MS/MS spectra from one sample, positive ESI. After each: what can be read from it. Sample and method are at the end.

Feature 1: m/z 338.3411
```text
100.107  11
116.107  4 C6H14NO+
123.118  12
135.122  14
150.138  16
160.111  12
167.142  17 C11H19O+ (C11H25N lost)
209.121  10
219.223  10
221.041  9
254.249  7 C16H32NO+ (C6H12 lost)
256.115  12
256.264  100 C16H34NO+ (C6H10 lost)
258.270  11
309.163  5
```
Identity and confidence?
Composition C22H44NO+; not identified further. Confidence 0.94. RT 9.0 min.

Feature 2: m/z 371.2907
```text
107.077  10
108.064  26
109.105  12
119.082  17 C4H11N2O2+
134.092  22
136.112  100 C9H14N+
137.096  49 C9H13O+
137.115  34
155.106  77 C9H15O2+
155.132  28
156.113  21
159.111  11
164.108  77 C10H14NO+
165.110  11
166.117  16
182.092  15
182.118  98 C10H16NO2+ (C10H23NO2 lost)
183.101  10 C10H15O3+ (C10H24N2O lost)
186.044  11
200.128  88 C10H18NO3+ (C10H21NO lost)
298.283  12
299.981  14
```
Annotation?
Likely formula C20H35NO4 ([M+NH4]+, ion C20H39N2O4+). Confidence 0.92. RT 6.9 min.

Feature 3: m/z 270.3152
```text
105.031  3
152.982  2
156.171  7
158.190  25 C10H24N+ (C8H16 lost)
159.199  2
160.991  3
176.146  3
268.184  2
270.316  100 C18H40N+ (precursor)
```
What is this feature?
Composition C18H40N+; not identified further. Confidence 0.98. RT 5.8 min.

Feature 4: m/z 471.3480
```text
121.098  11
133.100  12 C10H13+
145.090  8
175.151  17
177.165  38 C13H21+
187.148  20 C14H19+
189.116  10
189.165  21 C14H21+
191.176  16
201.161  10
203.179  43 C15H23+
205.159  34 C14H21O+
206.163  10
217.159  9 C15H21O+
235.170  29 C15H23O2+
285.224  11
407.330  10 C29H43O+ (CH2O2 + H2O lost)
409.346  13 C29H45O+ (CH2O3 lost)
425.343  13 C29H45O2+ (CH2O2 lost)
437.336  16
455.337  9
471.344  100 C30H47O4+ (precursor)
```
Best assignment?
Composition C30H47O4+; not identified further. Confidence 0.99. RT 6.2 min.
Structure candidates, most likely first: euscaphic acid, CC1CCC2(C(=O)O)CCC3(C)C(=CCC4C5(C)CC(O)C(O)C(C)(C)C5CCC43C)C2C1(C)O as [M+H-H2O]+ (0.10); Lup-20(29)-en-28-oic acid, 2,3-dihydroxy-, C=C(C)C1CCC2(C(=O)O)CCC3(C)C(=CCC4C5(C)CC(O)C(O)C(C)(C)C5CCC43C)C12 as [M+H]+ (0.04); Gypsogenin, CC1(C)CCC2(C(=O)O)CCC3(C)C(=CCC4C5(C)CCC(O)C(C)(C=O)C5CCC43C)C2C1 as [M+H]+ (0.03); none of these (0.83)

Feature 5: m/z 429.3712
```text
95.084  10 C7H11+
96.091  7
97.101  8 C7H13+
107.092  6
121.100  12 C9H13+
135.075  9
149.095  38 C10H13O+
158.111  6
163.112  23 C11H15O+
165.091  100 C10H13O2+
166.093  16
173.130  8
175.114  8
177.091  22 C11H13O2+
177.133  6
191.110  24
201.103  6
201.125  10
203.137  8
205.120  17
219.137  11 C14H19O2+
429.367  8
```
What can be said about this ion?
Composition C29H49O2+; not identified further. Confidence 0.99. RT 9.2 min.

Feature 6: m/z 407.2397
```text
107.087  8 C8H11+
122.107  5
149.099  7
167.107  6 C10H15O2+
168.109  4
169.111  6
191.139  5
193.087  8 C11H13O3+
195.109  8
213.112  13 C11H17O4+ (C10H19NaO2 lost)
235.093  18 C11H16NaO4+ (C10H20O2 lost)
255.128  3
265.162  4
293.098  11 C13H18NaO6+ (C8H18 lost)
295.113  20 C13H20NaO6+ (C8H16 lost)
297.131  5 C13H22NaO6+ (C8H14 lost)
325.079  6
332.140  4
347.217  37 C19H32NaO4+ (C2H4O2 lost)
348.224  10
405.226  4
407.240  100 C21H36NaO6+ (precursor)
```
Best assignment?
Likely formula C21H36O6 ([M+Na]+, ion C21H36NaO6+). Confidence 0.91. RT 6.6 min.

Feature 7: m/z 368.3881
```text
109.068  3
124.107  2
130.159  10 C8H20N+
131.152  2
152.147  2
175.093  2
196.198  2
255.219  2
256.266  7 C16H34NO+ (C8H16 lost)
257.282  3
284.294  6 C18H38NO+ (C6H12 lost)
285.301  1
287.308  2
298.233  2
299.062  2
301.278  2
312.327  13 C20H42NO+ (C4H8 lost)
313.330  4
327.081  2
365.989  1
366.228  1
368.387  100 C24H50NO+ (precursor)
```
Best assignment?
Composition C24H50NO+; not identified further. Confidence 0.90. RT 9.3 min.

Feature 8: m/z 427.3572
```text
95.086  7 C7H11+
97.104  6
123.117  5 C9H15+
135.118  9 C10H15+
149.095  8 C10H13O+
149.129  5
157.101  8 C12H13+
159.114  11
161.133  5 C12H17+
175.112  13 C12H15O+
175.150  4
207.142  5
229.158  5 C16H21O+ (C13H26O lost)
243.204  4
253.194  12 C19H25+ (C10H22O2 lost)
254.199  4
269.186  5
271.205  5 C19H27O+ (C10H20O lost)
325.254  7 C23H33O+ (C6H14O lost)
409.347  22 C29H45O+ (H2O lost)
410.343  6
427.356  100 C29H47O2+ (precursor)
```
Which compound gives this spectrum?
Composition C29H47O2+; not identified further. Confidence 0.97. RT 8.5 min.

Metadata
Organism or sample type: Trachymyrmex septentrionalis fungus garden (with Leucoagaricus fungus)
Acquired on: maXis
Study design: Fungus gardens of the ant Trachymyrmex septentrionalis were collected from colonies at several sites and extracted with dichloromethane-methanol. The study is a survey of fungus garden chemistry by LC-MS/MS, with solvent blanks and standard mixes as controls.
This injection: material: fungus garden; health: healthy; latitude and longitude as deposited: 30.46 N, 84.38 W; method: UPLC C18 reversed phase, maXis Q-TOF, ESI positive; setting: Florida (colony collection site); extract: dichloromethane-methanol 2:1
Study: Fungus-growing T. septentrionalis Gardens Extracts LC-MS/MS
Tags: Trachymyrmex septentrionalis
Accession: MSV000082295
